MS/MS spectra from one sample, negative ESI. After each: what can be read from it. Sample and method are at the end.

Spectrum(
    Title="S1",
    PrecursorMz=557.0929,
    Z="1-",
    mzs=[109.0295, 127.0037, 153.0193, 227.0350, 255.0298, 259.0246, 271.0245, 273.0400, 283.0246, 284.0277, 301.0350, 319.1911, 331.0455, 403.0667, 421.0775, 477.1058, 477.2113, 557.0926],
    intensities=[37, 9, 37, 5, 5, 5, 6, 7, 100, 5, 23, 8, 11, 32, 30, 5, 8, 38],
    ion=["C6H5O2-", "C5H3O4-", "C7H5O4-", "C13H7O4-", "", "C13H7O6-", "", "", "", "", "C15H9O7-", "", "C16H11O8-", "C19H15O10- loss of C7H6O4", "C19H17O11- loss of C7H4O3", "", "", "C26H21O14- precursor"]
)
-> Ion C26H21O14-, likely [M-H]- of C26H22O14; structure open. CE 27.5.

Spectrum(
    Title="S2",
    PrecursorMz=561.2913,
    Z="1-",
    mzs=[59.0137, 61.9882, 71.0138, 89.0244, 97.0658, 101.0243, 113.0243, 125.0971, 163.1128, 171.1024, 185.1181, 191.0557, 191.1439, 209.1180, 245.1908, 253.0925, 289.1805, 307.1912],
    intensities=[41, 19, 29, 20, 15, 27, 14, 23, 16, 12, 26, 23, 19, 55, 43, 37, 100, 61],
    ion=["C2H3O2-", "", "C3H3O2-", "C3H5O3-", "C6H9O-", "C4H5O3-", "C5H5O3-", "C8H13O-", "C11H15O-", "C9H15O3-", "C10H17O3-", "C7H11O6-", "C13H19O-", "C12H17O3-", "C17H25O-", "C9H17O8-", "C18H25O3-", "C18H27O4-"]
)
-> Ion formula C27H45O12-; adduct and structure open. CE 27.5.

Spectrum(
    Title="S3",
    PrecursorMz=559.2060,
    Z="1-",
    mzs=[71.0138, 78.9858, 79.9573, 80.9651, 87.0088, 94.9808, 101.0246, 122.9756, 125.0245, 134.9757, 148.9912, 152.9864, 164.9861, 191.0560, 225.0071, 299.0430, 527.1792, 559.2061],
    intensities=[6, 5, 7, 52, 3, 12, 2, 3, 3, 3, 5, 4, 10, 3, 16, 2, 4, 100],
    ion=["C3H3O2-", "CH3O2S-", "", "HO3S-", "C3H3O3-", "CH3O3S-", "C4H5O3-", "C2H3O4S-", "C6H5O3-", "C3H3O4S-", "C4H5O4S-", "C3H5O5S-", "C4H5O5S-", "C7H11O6-", "C6H9O7S-", "", "", "C22H39O14S- precursor"]
)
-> Ion C22H39O14S-, likely [M-H]- of C22H40O14S; structure open. CE 27.5.

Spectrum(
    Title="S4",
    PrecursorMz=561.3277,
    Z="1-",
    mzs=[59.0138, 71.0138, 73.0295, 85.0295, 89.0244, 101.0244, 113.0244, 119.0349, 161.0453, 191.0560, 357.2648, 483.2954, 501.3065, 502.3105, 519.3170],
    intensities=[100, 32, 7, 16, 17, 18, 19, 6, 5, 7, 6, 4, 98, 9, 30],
    ion=["C2H3O2-", "C3H3O2-", "C3H5O2-", "C4H5O2-", "C3H5O3-", "C4H5O3-", "C5H5O3-", "C4H7O4-", "C6H9O5-", "C7H11O6-", "C20H37O5-", "", "C26H45O9- loss of C2H4O2", "", "C26H47O10- loss of C2H2O"]
)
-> Ion formula C28H49O11-; adduct and structure open. CE 27.5.

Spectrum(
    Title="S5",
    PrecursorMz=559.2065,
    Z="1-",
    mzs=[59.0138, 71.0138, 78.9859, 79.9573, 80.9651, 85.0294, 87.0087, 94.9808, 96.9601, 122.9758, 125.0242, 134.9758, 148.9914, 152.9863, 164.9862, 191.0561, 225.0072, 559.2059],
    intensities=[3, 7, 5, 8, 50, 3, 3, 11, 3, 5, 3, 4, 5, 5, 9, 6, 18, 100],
    ion=["C2H3O2-", "C3H3O2-", "CH3O2S-", "", "HO3S-", "C4H5O2-", "C3H3O3-", "CH3O3S-", "HO4S-", "C2H3O4S-", "C6H5O3-", "C3H3O4S-", "C4H5O4S-", "C3H5O5S-", "C4H5O5S-", "C7H11O6-", "C6H9O7S-", "C22H39O14S- precursor"]
)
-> Ion C22H39O14S-, likely [M-H]- of C22H40O14S; structure open. CE 27.5.

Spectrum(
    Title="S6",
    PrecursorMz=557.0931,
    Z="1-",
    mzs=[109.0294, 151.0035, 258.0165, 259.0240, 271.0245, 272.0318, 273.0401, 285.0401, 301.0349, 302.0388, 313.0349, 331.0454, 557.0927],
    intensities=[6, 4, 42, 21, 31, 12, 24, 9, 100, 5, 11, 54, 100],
    ion=["C6H5O2-", "", "", "", "", "", "C14H9O6-", "C15H9O6-", "C15H9O7-", "", "", "", "C26H21O14- precursor"]
)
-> Ion C26H21O14-, likely [M-H]- of C26H22O14; structure open. CE 27.5.
Candidates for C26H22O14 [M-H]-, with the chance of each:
  O=C(OCC1OC(c2c(O)cc3oc4cc(O)c(O)cc4c(=O)c3c2O)C(O)C(O)C1O)c1ccc(O)c(O)c1 (in silico), p=19%
  other, p=81%

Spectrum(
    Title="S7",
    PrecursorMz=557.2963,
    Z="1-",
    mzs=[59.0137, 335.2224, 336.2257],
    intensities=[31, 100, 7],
    ion=["C2H3O2-", "C20H31O4-", ""]
)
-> Ion C28H45O11-, likely [M+CH3COO]- of C26H42O9; structure open. CE 27.5.

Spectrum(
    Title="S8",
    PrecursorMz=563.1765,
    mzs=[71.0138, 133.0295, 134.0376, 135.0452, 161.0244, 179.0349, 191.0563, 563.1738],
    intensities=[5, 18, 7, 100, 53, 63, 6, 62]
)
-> No annotation. CE 27.5.

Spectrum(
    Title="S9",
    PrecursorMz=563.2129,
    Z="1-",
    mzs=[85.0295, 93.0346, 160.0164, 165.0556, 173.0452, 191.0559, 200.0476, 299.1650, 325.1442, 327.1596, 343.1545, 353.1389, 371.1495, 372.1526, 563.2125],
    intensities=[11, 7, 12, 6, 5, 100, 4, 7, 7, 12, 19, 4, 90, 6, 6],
    ion=["C4H5O2-", "C6H5O-", "", "C9H9O3-", "C7H9O5-", "C7H11O6-", "", "C19H23O3-", "C20H21O4-", "", "", "C21H21O5-", "C21H23O6- loss of C7H12O6", "", "C28H35O12- precursor"]
)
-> Ion formula C28H35O12-; adduct and structure open. CE 27.5.

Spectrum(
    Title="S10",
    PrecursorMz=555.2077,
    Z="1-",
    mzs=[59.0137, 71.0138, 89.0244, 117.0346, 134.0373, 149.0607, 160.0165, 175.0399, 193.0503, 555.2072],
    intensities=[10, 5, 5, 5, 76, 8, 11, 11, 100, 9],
    ion=["C2H3O2-", "C3H3O2-", "C3H5O3-", "C8H5O-", "C8H6O2-•", "C9H9O2-", "", "C10H7O3-", "C10H9O4-", "C26H35O13- precursor"]
)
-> Ion C26H35O13-, likely [M-H]- of C26H36O13; structure open. CE 27.5.

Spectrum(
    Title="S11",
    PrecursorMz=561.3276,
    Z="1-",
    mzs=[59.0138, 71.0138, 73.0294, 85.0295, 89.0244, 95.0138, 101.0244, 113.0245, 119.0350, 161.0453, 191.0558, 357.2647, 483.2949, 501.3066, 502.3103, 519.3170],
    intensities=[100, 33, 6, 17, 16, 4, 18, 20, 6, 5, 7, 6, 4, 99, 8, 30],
    ion=["C2H3O2-", "C3H3O2-", "C3H5O2-", "C4H5O2-", "C3H5O3-", "C5H3O2-", "C4H5O3-", "C5H5O3-", "C4H7O4-", "C6H9O5-", "C7H11O6-", "C20H37O5-", "", "C26H45O9- loss of C2H4O2", "", "C26H47O10- loss of C2H2O"]
)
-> Ion formula C28H49O11-; adduct and structure open. CE 27.5.

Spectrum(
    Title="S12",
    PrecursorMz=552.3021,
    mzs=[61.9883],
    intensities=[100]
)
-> No annotation. CE 27.5.

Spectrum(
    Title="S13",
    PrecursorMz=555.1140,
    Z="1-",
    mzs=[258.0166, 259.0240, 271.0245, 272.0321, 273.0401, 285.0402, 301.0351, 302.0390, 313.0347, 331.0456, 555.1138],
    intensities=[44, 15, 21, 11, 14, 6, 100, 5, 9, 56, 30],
    ion=["", "", "", "", "C14H9O6-", "C15H9O6-", "C15H9O7-", "", "", "C16H11O8-", "C27H23O13- precursor"]
)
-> Ion C27H23O13-, likely [M-H]- of C27H24O13; structure open. CE 27.5.
Candidates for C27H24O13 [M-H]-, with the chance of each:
  COc1ccc(C(=O)OCC2OC(c3c(O)cc4oc5cc(O)c(O)cc5c(=O)c4c3O)C(O)C(O)C2O)cc1 (in silico), p=19%
  O=c1c2cc(O)c(O)cc2oc2cc(O)c(C3OC(CO)C(O)C(O)C3OC=Cc3ccc(O)c(O)c3)c(O)c12, p=12%
  other, p=69%

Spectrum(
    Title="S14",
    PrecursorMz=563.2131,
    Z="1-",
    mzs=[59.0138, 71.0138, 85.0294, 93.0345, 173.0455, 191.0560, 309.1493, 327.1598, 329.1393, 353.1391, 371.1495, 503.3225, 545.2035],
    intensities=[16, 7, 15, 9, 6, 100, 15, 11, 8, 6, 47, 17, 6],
    ion=["C2H3O2-", "C3H3O2-", "C4H5O2-", "C6H5O-", "C7H9O5-", "C7H11O6-", "C20H21O3-", "C20H23O4-", "C19H21O5-", "C21H21O5-", "C21H23O6- loss of C7H12O6", "", "C28H33O11- loss of H2O"]
)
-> Ion formula C28H35O12-; adduct and structure open. CE 27.5.

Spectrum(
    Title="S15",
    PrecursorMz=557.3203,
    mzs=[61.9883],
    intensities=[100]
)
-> Not annotated. CE 27.5.

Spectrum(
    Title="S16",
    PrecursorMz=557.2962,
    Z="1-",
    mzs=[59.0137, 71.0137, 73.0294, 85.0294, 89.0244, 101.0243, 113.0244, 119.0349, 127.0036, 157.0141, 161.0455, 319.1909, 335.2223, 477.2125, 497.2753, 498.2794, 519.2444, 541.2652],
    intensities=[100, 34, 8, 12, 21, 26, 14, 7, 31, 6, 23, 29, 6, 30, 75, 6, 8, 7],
    ion=["C2H3O2-", "C3H3O2-", "C3H5O2-", "C4H5O2-", "C3H5O3-", "C4H5O3-", "C5H5O3-", "C4H7O4-", "C5H3O4-", "C6H5O5-", "C6H9O5-", "", "C20H31O4-", "C25H33O9- loss of C3H12O2", "C26H41O9- loss of C2H4O2", "", "", "C27H41O11- loss of CH4"]
)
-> Ion formula C28H45O11-; adduct and structure open. CE 27.5.

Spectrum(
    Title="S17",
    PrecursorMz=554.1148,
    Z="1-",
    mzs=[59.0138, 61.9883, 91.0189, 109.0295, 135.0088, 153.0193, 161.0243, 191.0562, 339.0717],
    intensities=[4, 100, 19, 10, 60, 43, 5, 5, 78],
    ion=["C2H3O2-", "", "", "C6H5O2-", "", "C7H5O4-", "C9H5O3-", "C7H11O6-", "C15H15O9-"]
)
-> Formula only (level 4): ion C23H24NO15-; adduct uncertain. CE 27.5.

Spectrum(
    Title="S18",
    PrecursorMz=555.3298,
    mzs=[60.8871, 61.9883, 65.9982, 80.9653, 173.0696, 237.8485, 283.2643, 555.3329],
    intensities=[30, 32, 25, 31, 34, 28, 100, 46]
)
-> Unassigned. CE 27.5.

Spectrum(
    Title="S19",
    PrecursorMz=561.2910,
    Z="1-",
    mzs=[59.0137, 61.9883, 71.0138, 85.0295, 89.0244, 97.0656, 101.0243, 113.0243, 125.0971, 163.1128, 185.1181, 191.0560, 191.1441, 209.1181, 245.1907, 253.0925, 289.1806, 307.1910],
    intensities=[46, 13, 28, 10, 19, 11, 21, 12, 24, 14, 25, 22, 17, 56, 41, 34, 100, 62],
    ion=["C2H3O2-", "", "C3H3O2-", "C4H5O2-", "C3H5O3-", "C6H9O-", "C4H5O3-", "C5H5O3-", "C8H13O-", "C11H15O-", "C10H17O3-", "C7H11O6-", "C13H19O-", "C12H17O3-", "C17H25O-", "C9H17O8-", "C18H25O3-", "C18H27O4-"]
)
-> Ion formula C27H45O12-; adduct and structure open. CE 27.5.

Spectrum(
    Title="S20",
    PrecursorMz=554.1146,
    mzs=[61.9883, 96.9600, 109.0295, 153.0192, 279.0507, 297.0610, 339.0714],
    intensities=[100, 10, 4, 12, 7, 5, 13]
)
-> Unknown. CE 27.5.

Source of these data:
Study organism: Coffea arabica
Instrument: Q Exactive
Data set: Reference metabolome of Coffea arabica, several tissues, redundant spectra removed
